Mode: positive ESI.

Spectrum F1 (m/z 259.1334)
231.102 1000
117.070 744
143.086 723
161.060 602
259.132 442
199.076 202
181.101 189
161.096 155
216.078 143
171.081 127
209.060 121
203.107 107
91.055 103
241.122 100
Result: The ion is C16H19O3+. (p = 1.00). It comes off at 23.6 min.
Assigned peaks: 259.132: C16H19O3+ precursor; 241.122: C16H17O2+ loss of H2O; 231.102: C14H15O3+ loss of C2H4; 216.078: C13H12O3+•; 203.107: C13H15O2+ loss of C3H4O; 199.076: C13H11O2+ loss of C3H8O; 181.101: C14H13+ loss of C2H6O3; 171.081: C12H11O+ loss of C4H8O2; 161.096: C11H13O+ loss of C5H6O2; 161.060: C10H9O2+ loss of C6H10O; 143.086: C11H11+; 117.070: C9H9+; 91.055: C7H7+

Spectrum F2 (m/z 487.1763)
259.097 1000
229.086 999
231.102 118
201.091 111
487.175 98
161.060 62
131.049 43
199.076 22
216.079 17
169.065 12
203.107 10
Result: The ion is C29H27O7+. (p = 0.98). It comes off at 23.7 min.
Assigned peaks: 487.175: C29H27O7+ precursor; 259.097: C15H15O4+; 231.102: C14H15O3+; 229.086: C14H13O3+; 201.091: C13H13O2+; 161.060: C10H9O2+; 131.049: C9H7O+

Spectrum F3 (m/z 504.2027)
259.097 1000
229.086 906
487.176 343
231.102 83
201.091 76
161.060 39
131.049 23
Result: Likely formula C29H26O7 ([M+NH4]+, ion C29H30NO7+). (p = 0.98). It comes off at 23.8 min.
Assigned peaks: 487.176: C29H27O7+ loss of NH3; 259.097: C15H15O4+; 231.102: C14H15O3+; 229.086: C14H13O3+; 201.091: C13H13O2+
Possible structures for C29H26O7 [M+NH4]+ (probability): COC1=CC(=O)OC2(C=Cc3ccc(OC)cc3)C1C(c1ccccc1)C2c1cc(OC)cc(=O)o1 (in silico), p=0.11; COc1ccc(C2C(c3cc(OC)cc(=O)o3)C(c3ccccc3)C2c2cc(OC)cc(=O)o2)cc1 (in silico), p=0.07; other, p=0.82

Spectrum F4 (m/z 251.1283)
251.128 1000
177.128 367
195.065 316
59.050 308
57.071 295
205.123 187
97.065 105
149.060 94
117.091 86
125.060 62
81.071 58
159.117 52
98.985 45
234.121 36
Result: Likely formula C14H18O4 ([M+H]+, ion C14H19O4+). (p = 0.98). It comes off at 23.9 min.
Assigned peaks: 251.128: C14H19O4+ precursor; 205.123: C13H17O2+ loss of CH2O2; 195.065: C10H11O4+ loss of C4H8; 177.128: C12H17O+ loss of C2H2O3; 159.117: C12H15+ loss of C2H4O4; 149.060: C9H9O2+; 125.060: C7H9O2+; 117.091: C6H13O2+; 97.065: C6H9O+; 81.071: C6H9+; 59.050: C3H7O+; 57.071: C4H9+
Possible structures for C14H18O4 [M+H]+ (probability): 3,6-ditert-butylfuro[3,2-b]furan-2,5-dione, CC(C)(C)C1=C2OC(=O)C(C(C)(C)C)=C2OC1=O, p=0.23; 1,4-ditert-butylfuro[3,4-c]furan-3,6-dione, CC(C)(C)C1=C2C(=O)OC(C(C)(C)C)=C2C(=O)O1, p=0.09; other, p=0.68

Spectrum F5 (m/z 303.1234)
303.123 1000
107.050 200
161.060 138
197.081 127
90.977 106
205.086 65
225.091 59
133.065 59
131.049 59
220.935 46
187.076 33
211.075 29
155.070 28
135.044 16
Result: Likely formula C17H18O5 ([M+H]+, ion C17H19O5+). (p = 0.82). It comes off at 24.0 min.
Assigned peaks: 303.123: C17H19O5+ precursor; 225.091: C15H13O2+ loss of C2H6O3; 211.075: C14H11O2+ loss of C3H8O3; 205.086: C12H13O3+ loss of C5H6O2; 197.081: C10H13O4+; 187.076: C12H11O2+; 161.060: C10H9O2+; 155.070: C8H11O3+; 135.044: C8H7O2+; 133.065: C9H9O+; 131.049: C9H7O+; 107.050: C7H7O+

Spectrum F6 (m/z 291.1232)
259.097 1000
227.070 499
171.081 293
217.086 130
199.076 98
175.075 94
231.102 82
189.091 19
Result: Likely formula C16H18O5 ([M+H]+, ion C16H19O5+). (p = 0.93). It comes off at 24.3 min.
Assigned peaks: 259.097: C15H15O4+ loss of CH4O; 231.102: C14H15O3+ loss of C2H4O2; 227.070: C14H11O3+ loss of C2H8O2; 217.086: C13H13O3+ loss of C3H6O2; 199.076: C13H11O2+ loss of C3H8O3; 175.075: C11H11O2+; 171.081: C12H11O+
Possible structures for C16H18O5 [M+H]+ (probability): COC(=O)C1(C(=O)OC)CC1C=Cc1ccc(OC)cc1, p=0.08; COC(=O)C(C(=O)OC)C1=Cc2ccc(OC)cc2CC1 (in silico), p=0.07; COC(=O)C(CC=C=Cc1ccc(OC)cc1)C(=O)OC, p=0.04; other, p=0.81

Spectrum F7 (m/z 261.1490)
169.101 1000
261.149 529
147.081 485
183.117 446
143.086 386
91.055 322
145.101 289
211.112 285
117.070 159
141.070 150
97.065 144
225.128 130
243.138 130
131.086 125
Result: The ion is C16H21O3+. (p = 1.00). It comes off at 24.7 min.
Assigned peaks: 261.149: C16H21O3+ precursor; 243.138: C16H19O2+ loss of H2O; 225.128: C16H17O+ loss of 2 H2O; 211.112: C15H15O+ loss of CH6O2; 183.117: C14H15+ loss of C2H6O3; 169.101: C13H13+ loss of C3H8O3; 147.081: C10H11O+; 145.101: C11H13+; 143.086: C11H11+; 141.070: C11H9+; 131.086: C10H11+; 117.070: C9H9+; 97.065: C6H9O+; 91.055: C7H7+

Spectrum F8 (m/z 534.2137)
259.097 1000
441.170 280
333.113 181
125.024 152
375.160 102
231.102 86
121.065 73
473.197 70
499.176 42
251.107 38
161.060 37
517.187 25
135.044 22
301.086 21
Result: The ion is C30H32NO8+. (p = 0.99). It comes off at 25.7 min.
Assigned peaks: 499.176: C30H27O7+ loss of H2O + NH3; 473.197: C29H29O6+ loss of CH3NO2; 441.170: C28H25O5+ loss of C2H7NO3; 375.160: C24H23O4+; 333.113: C21H17O4+; 259.097: C15H15O4+; 231.102: C14H15O3+; 125.024: C6H5O3+; 121.065: C8H9O+

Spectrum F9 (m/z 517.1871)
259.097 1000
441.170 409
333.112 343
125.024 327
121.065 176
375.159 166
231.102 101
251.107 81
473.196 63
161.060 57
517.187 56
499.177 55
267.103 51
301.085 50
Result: The ion is C30H29O8+. (p = 0.92). It comes off at 25.7 min.
Assigned peaks: 517.187: C30H29O8+ precursor; 499.177: C30H27O7+ loss of H2O; 473.196: C29H29O6+ loss of CO2; 441.170: C28H25O5+ loss of C2H4O3; 375.159: C24H23O4+; 333.112: C21H17O4+; 267.103: C17H15O3+; 259.097: C15H15O4+; 251.107: C17H15O2+; 231.102: C14H15O3+; 161.060: C10H9O2+; 125.024: C6H5O3+; 121.065: C8H9O+

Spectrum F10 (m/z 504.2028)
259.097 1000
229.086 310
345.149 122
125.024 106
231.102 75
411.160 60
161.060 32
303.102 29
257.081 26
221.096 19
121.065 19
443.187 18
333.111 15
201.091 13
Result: Likely formula C29H26O7 ([M+NH4]+, ion C29H30NO7+). (p = 0.99). It comes off at 25.9 min.
Assigned peaks: 411.160: C27H23O4+ loss of C2H7NO3; 345.149: C23H21O3+; 259.097: C15H15O4+; 231.102: C14H15O3+; 229.086: C14H13O3+; 125.024: C6H5O3+
Possible structures for C29H26O7 [M+NH4]+ (probability): COC1=CC(=O)OC2(C=Cc3ccc(OC)cc3)C1C(c1ccccc1)C2c1cc(OC)cc(=O)o1 (in silico), p=0.11; COc1ccc(C2C(c3cc(OC)cc(=O)o3)C(c3ccccc3)C2c2cc(OC)cc(=O)o2)cc1 (in silico), p=0.07; other, p=0.82

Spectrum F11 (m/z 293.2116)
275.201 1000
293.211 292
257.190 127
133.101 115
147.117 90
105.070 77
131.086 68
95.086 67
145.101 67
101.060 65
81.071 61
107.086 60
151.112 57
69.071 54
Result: The ion is C18H29O3+. (p = 1.00). It comes off at 25.9 min.
Assigned peaks: 293.211: C18H29O3+ precursor; 275.201: C18H27O2+ loss of H2O; 257.190: C18H25O+ loss of 2 H2O; 151.112: C10H15O+; 147.117: C11H15+; 145.101: C11H13+; 133.101: C10H13+; 131.086: C10H11+; 107.086: C8H11+; 105.070: C8H9+; 101.060: C5H9O2+; 95.086: C7H11+; 81.071: C6H9+; 69.071: C5H9+

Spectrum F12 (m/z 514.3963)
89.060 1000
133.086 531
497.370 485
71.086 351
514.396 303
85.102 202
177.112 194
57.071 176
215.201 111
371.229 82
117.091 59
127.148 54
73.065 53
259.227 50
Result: Likely formula C25H52O9 ([M+NH4]+, ion C25H56NO9+). (p = 0.93). It comes off at 26.2 min.
Assigned peaks: 514.396: C25H56NO9+ precursor; 497.370: C25H53O9+ loss of NH3; 371.229: C16H35O9+; 259.227: C15H31O3+; 215.201: C13H27O2+; 177.112: C8H17O4+; 133.086: C6H13O3+; 127.148: C9H19+; 117.091: C6H13O2+; 89.060: C4H9O2+; 85.102: C6H13+; 73.065: C4H9O+; 71.086: C5H11+; 57.071: C4H9+
Possible structures for C25H52O9 [M+NH4]+ (probability): CCCCCCCCCOCCOCCOCCOCCOCCOCCOCCOCCO, p=0.46; CC(C)CCCCCCOCCOCCOCCOCCOCCOCCOCCOCCO (in silico), p=0.03; other, p=0.51

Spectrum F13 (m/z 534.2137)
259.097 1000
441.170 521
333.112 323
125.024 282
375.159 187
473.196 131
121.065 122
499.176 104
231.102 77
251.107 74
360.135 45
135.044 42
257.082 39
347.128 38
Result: The ion is C30H32NO8+. (p = 0.99). It comes off at 26.4 min.
Assigned peaks: 499.176: C30H27O7+ loss of H2O + NH3; 473.196: C29H29O6+ loss of CH3NO2; 441.170: C28H25O5+ loss of C2H7NO3; 375.159: C24H23O4+; 333.112: C21H17O4+; 259.097: C15H15O4+; 251.107: C17H15O2+; 231.102: C14H15O3+; 135.044: C8H7O2+; 125.024: C6H5O3+; 121.065: C8H9O+

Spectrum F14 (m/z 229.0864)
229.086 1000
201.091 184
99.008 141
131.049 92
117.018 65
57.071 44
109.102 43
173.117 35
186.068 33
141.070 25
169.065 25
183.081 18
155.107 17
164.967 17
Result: The ion is C14H13O3+. (p = 1.00). It comes off at 26.6 min.
Assigned peaks: 229.086: C14H13O3+ precursor; 201.091: C13H13O2+ loss of CO; 186.068: C12H10O2+•; 183.081: C13H11O+ loss of CH2O2; 169.065: C12H9O+ loss of C2H4O2; 141.070: C11H9+ loss of C3H4O3; 131.049: C9H7O+ loss of C5H6O2; 99.008: C4H3O3+

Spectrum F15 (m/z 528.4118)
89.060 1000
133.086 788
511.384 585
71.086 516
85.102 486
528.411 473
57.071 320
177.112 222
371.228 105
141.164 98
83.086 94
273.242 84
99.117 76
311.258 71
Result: Likely formula C26H54O9 ([M+NH4]+, ion C26H58NO9+). Likely class: Organooxygen compounds. (p = 0.98). It comes off at 26.9 min.
Assigned peaks: 528.411: C26H58NO9+ precursor; 511.384: C26H55O9+ loss of NH3; 371.228: C16H35O9+; 273.242: C16H33O3+; 177.112: C8H17O4+; 141.164: C10H21+; 133.086: C6H13O3+; 99.117: C7H15+; 89.060: C4H9O2+; 85.102: C6H13+; 83.086: C6H11+; 71.086: C5H11+; 57.071: C4H9+
Possible structures for C26H54O9 [M+NH4]+ (probability): CCCCCCCCCCOCCOCCOCCOCCOCCOCCOCCOCCO, p=0.51; other, p=0.49

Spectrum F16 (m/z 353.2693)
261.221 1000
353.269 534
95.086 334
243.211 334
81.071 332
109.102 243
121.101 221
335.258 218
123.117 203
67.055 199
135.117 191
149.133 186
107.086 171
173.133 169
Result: The ion is C21H37O4+. (p = 1.00). It comes off at 27.0 min.
Assigned peaks: 353.269: C21H37O4+ precursor; 335.258: C21H35O3+ loss of H2O; 261.221: C18H29O+ loss of C3H8O3; 243.211: C18H27+; 173.133: C13H17+; 149.133: C11H17+; 135.117: C10H15+; 123.117: C9H15+; 121.101: C9H13+; 109.102: C8H13+; 107.086: C8H11+; 95.086: C7H11+; 81.071: C6H9+; 67.055: C5H7+

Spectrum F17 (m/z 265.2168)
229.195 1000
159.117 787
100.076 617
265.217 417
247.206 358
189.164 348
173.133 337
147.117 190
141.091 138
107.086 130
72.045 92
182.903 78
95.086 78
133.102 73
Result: The ion is C17H29O2+. (p = 0.99). It comes off at 27.3 min.
Assigned peaks: 265.217: C17H29O2+ precursor; 247.206: C17H27O+ loss of H2O; 229.195: C17H25+ loss of 2 H2O; 189.164: C14H21+ loss of C3H8O2; 147.117: C11H15+; 141.091: C8H13O2+; 133.102: C10H13+; 107.086: C8H11+; 95.086: C7H11+

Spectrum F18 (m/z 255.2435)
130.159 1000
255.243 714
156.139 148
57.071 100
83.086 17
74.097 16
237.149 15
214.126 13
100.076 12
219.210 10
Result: Likely formula C15H30N2O ([M+H]+, ion C15H31N2O+). (p = 0.99). It comes off at 28.1 min.
Assigned peaks: 255.243: C15H31N2O+ precursor; 156.139: C9H18NO+ loss of C6H13N; 130.159: C8H20N+; 57.071: C4H9+
Possible structures for C15H30N2O [M+H]+ (probability): 1,1-dibutyl-3-cyclohexylurea, CCCCN(CCCC)C(=O)NC1CCCCC1, p=0.32; 3-cyclohexyl-1,1-bis(2-methylpropyl)urea, CC(C)CN(CC(C)C)C(=O)NC1CCCCC1, p=0.17; other, p=0.51

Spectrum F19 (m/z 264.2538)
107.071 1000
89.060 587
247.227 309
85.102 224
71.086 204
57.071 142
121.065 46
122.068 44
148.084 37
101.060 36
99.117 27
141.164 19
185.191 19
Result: Likely formula C14H30O3 ([M+NH4]+, ion C14H34NO3+). (p = 0.91). It comes off at 28.3 min.
Assigned peaks: 247.227: C14H31O3+ loss of NH3; 107.071: C4H11O3+; 85.102: C6H13+; 71.086: C5H11+; 57.071: C4H9+
Possible structures for C14H30O3 [M+NH4]+ (probability): 2-(2-decoxyethoxy)ethanol, CCCCCCCCCCOCCOCCO, p=0.42; 2-[2-(8-methylnonoxy)ethoxy]ethanol, CC(C)CCCCCCCOCCOCCO, p=0.05; 2-[2-(3-methylnonoxy)ethoxy]ethanol, CCCCCCC(C)CCOCCOCCO, p=0.04; 2-[2-(7-methylnonoxy)ethoxy]ethanol, CCC(C)CCCCCCOCCOCCO, p=0.03; other, p=0.46

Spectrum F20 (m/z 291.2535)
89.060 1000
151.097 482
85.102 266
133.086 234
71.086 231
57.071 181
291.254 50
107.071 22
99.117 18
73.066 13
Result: Likely formula C16H34O4 ([M+H]+, ion C16H35O4+). Likely class: Organooxygen compounds. (p = 0.97). It comes off at 28.3 min.
Assigned peaks: 291.254: C16H35O4+ precursor; 151.097: C6H15O4+; 85.102: C6H13+; 71.086: C5H11+; 57.071: C4H9+
Possible structures for C16H34O4 [M+H]+ (probability): 2-[2-(2-decoxyethoxy)ethoxy]ethanol, CCCCCCCCCCOCCOCCOCCO, p=0.30; 2-[2-[2-(8-methylnonoxy)ethoxy]ethoxy]ethanol, CC(C)CCCCCCCOCCOCCOCCO, p=0.16; 2-[2-[2-(7-methylnonoxy)ethoxy]ethoxy]ethanol, CCC(C)CCCCCCOCCOCCOCCO, p=0.06; 2-[2-[2-(3-methylnonoxy)ethoxy]ethoxy]ethanol, CCCCCCC(C)CCOCCOCCOCCO, p=0.06; other, p=0.42

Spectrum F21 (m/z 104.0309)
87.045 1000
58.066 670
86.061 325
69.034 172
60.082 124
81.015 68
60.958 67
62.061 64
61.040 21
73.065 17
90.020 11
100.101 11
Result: No confident match or formula. It comes off at 28.4 min.

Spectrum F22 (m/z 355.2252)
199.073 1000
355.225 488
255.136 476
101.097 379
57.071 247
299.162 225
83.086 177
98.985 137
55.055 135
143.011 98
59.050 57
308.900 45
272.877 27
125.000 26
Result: Likely formula C16H35O6P ([M+H]+, ion C16H36O6P+). Likely class: Organic phosphoric acids and derivatives. (p = 0.98). It comes off at 29.0 min.
Assigned peaks: 355.225: C16H36O6P+ precursor; 299.162: C12H28O6P+ loss of C4H8; 255.136: C10H24O5P+; 199.073: C6H16O5P+; 143.011: C2H8O5P+; 101.097: C6H13O+; 98.985: H4O4P+; 83.086: C6H11+; 59.050: C3H7O+; 57.071: C4H9+; 55.055: C4H7+
Possible structures for C16H35O6P [M+H]+ (probability): CCCCOCCOP(=O)(OCCCC)OCCOCCCC (in silico), p=0.22; other, p=0.78

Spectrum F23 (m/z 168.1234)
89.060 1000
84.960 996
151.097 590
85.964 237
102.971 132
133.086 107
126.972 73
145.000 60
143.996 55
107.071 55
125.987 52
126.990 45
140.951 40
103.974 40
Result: Likely formula C6H14O4 ([M+NH4]+, ion C6H18NO4+). Likely class: Organooxygen compounds. (p = 1.00). It comes off at 29.4 min.
Assigned peaks: 151.097: C6H15O4+ loss of NH3; 133.086: C6H13O3+ loss of H2O + NH3; 107.071: C4H11O3+ loss of C2H7NO; 89.060: C4H9O2+ loss of C2H9NO2
Possible structures for C6H14O4 [M+NH4]+ (probability): Triethylene glycol, OCCOCCOCCO, p=0.53; other, p=0.47

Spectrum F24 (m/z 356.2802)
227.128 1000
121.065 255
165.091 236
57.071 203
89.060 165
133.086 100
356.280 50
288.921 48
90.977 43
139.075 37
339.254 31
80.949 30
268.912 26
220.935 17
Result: The ion is C20H38NO4+. Likely class: Benzene and substituted derivatives. (p = 1.00). It comes off at 29.4 min.
Assigned peaks: 356.280: C20H38NO4+ precursor; 227.128: C12H19O4+; 165.091: C10H13O2+; 121.065: C8H9O+; 57.071: C4H9+

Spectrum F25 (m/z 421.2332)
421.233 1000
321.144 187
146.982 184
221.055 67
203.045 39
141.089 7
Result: Likely formula C18H39O7P ([M+Na]+, ion C18H39NaO7P+). (p = 1.00). It comes off at 29.7 min.
Assigned peaks: 421.233: C18H39NaO7P+ precursor; 321.144: C12H27NaO6P+; 221.055: C6H15NaO5P+; 203.045: C6H13NaO4P+; 146.982: C2H5NaO4P+
Possible structures for C18H39O7P [M+Na]+ (probability): Tri(butoxyethyl)phosphate, CCCCOCCOP(=O)(OCCOCCCC)OCCOCCCC, p=0.17; other, p=0.83

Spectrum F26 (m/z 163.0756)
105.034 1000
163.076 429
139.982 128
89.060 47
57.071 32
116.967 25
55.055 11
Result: The ion is C10H11O2+. (p = 1.00). It comes off at 29.8 min.
Assigned peaks: 163.076: C10H11O2+ precursor; 105.034: C7H5O+ loss of C3H6O
Possible structures for C10H10O2 [M+H]+ (probability): Allyl benzoate, C=CCOC(=O)c1ccccc1, p=0.48; Benzoylacetone, CC(=O)CC(=O)c1ccccc1, p=0.17; other, p=0.35

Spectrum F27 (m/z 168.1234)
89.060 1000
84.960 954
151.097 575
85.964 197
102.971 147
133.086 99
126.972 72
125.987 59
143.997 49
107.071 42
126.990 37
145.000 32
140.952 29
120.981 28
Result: Likely formula C6H14O4 ([M+NH4]+, ion C6H18NO4+). Likely class: Organooxygen compounds. (p = 1.00). It comes off at 29.9 min.
Assigned peaks: 151.097: C6H15O4+ loss of NH3; 133.086: C6H13O3+ loss of H2O + NH3; 107.071: C4H11O3+ loss of C2H7NO; 89.060: C4H9O2+ loss of C2H9NO2
Possible structures for C6H14O4 [M+NH4]+ (probability): Triethylene glycol, OCCOCCOCCO, p=0.53; other, p=0.47

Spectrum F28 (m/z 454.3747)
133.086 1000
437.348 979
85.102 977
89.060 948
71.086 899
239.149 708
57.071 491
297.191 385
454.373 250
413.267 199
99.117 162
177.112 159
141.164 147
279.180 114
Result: Likely formula C23H48O7 ([M+NH4]+, ion C23H52NO7+). (p = 0.98). It comes off at 30.3 min.
Assigned peaks: 454.373: C23H52NO7+ precursor; 437.348: C23H49O7+ loss of NH3; 297.191: C13H29O7+; 239.149: C10H23O6+; 177.112: C8H17O4+; 141.164: C10H21+; 133.086: C6H13O3+; 99.117: C7H15+; 89.060: C4H9O2+; 85.102: C6H13+; 71.086: C5H11+; 57.071: C4H9+
Possible structures for C23H48O7 [M+NH4]+ (probability): CCCCCCCCCCOCC(C)OCCOCCOCCOCCOCCO (in silico), p=0.17; other, p=0.83

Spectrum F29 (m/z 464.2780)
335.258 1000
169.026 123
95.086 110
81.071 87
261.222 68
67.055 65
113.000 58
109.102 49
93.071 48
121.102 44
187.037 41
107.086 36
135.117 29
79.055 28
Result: The ion is C22H43NO7P+. (p = 1.00). It comes off at 30.7 min.
Assigned peaks: 335.258: C21H35O3+; 261.222: C18H29O+; 187.037: C4H12O6P+; 169.026: C4H10O5P+; 121.102: C9H13+; 113.000: CH6O4P+; 109.102: C8H13+; 95.086: C7H11+; 93.071: C7H9+; 81.071: C6H9+; 67.055: C5H7+

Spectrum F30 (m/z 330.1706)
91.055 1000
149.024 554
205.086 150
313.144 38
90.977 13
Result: The ion is C19H24NO4+. (p = 1.00). It comes off at 30.8 min.
Assigned peaks: 205.086: C12H13O3+; 149.024: C8H5O3+; 91.055: C7H7+

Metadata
Organism or sample type: Piper methysticum
Acquired on: Q Exactive
Strain: Honokane
Material: stem
Title: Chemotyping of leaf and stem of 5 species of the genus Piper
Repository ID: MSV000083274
